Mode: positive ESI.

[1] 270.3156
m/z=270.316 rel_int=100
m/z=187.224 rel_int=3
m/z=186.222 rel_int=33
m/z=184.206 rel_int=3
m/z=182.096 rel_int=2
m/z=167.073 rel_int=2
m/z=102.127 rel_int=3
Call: The ion is C18H40N+. Class: Organonitrogen compounds. tR 325 s.
Peaks:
- 102.127 C6H16N+
- 184.206 C12H26N+
- 186.222 C12H28N+
- 270.316 C18H40N+ (precursor)

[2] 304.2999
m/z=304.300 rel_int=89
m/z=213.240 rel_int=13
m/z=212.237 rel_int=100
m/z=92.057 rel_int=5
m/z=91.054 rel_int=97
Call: The ion is C21H38N+. Class: Benzene and substituted derivatives. tR 330 s.
Peaks:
- 91.054 C7H7+
- 212.237 C14H30N+
- 304.300 C21H38N+ (precursor)

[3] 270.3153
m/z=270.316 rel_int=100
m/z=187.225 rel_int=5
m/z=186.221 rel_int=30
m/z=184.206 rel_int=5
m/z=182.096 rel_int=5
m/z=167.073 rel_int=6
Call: The ion is C18H40N+. tR 573 s.
Peaks:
- 184.206 C12H26N+
- 186.221 C12H28N+
- 270.316 C18H40N+ (precursor)

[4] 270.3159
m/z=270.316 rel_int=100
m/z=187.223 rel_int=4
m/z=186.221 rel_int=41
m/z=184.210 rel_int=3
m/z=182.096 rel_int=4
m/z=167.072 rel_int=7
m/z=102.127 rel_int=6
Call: The ion is C18H40N+. Class: Organonitrogen compounds. tR 607 s.
Peaks:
- 102.127 C6H16N+
- 186.221 C12H28N+
- 270.316 C18H40N+ (precursor)

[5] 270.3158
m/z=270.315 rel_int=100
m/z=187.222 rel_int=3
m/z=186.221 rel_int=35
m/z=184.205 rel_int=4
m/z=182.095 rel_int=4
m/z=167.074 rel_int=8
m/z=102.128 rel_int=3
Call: The ion is C18H40N+. Class: Organonitrogen compounds. tR 639 s.
Peaks:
- 102.128 C6H16N+
- 184.205 C12H26N+
- 186.221 C12H28N+
- 270.315 C18H40N+ (precursor)

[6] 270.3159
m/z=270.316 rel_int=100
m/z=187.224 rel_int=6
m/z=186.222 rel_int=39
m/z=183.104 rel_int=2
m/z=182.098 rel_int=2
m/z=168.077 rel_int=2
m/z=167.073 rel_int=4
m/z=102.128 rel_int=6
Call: The ion is C18H40N+. Class: Organonitrogen compounds. tR 670 s.
Peaks:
- 102.128 C6H16N+
- 186.222 C12H28N+
- 270.316 C18H40N+ (precursor)

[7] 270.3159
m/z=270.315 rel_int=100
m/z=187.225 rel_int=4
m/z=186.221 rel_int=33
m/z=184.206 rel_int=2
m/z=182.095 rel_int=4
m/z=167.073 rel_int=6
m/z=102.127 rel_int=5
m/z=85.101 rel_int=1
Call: The ion is C18H40N+. Class: Organonitrogen compounds. tR 733 s.
Peaks:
- 85.101 C6H13+
- 102.127 C6H16N+
- 184.206 C12H26N+
- 186.221 C12H28N+
- 270.315 C18H40N+ (precursor)

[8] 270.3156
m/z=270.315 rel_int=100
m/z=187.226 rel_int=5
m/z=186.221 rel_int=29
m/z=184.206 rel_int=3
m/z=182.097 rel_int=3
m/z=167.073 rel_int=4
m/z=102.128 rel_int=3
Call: The ion is C18H40N+. tR 741 s.
Peaks:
- 102.128 C6H16N+
- 184.206 C12H26N+
- 186.221 C12H28N+
- 270.315 C18H40N+ (precursor)

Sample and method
Organism: Homo sapiens
MS platform: maXis
Study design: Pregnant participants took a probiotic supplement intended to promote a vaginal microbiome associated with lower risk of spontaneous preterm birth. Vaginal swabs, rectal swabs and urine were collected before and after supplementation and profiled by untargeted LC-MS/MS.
Clinical group: pregnant
Method: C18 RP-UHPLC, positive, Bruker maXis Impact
Material: urine
Treatment: after probiotic supplement
Study: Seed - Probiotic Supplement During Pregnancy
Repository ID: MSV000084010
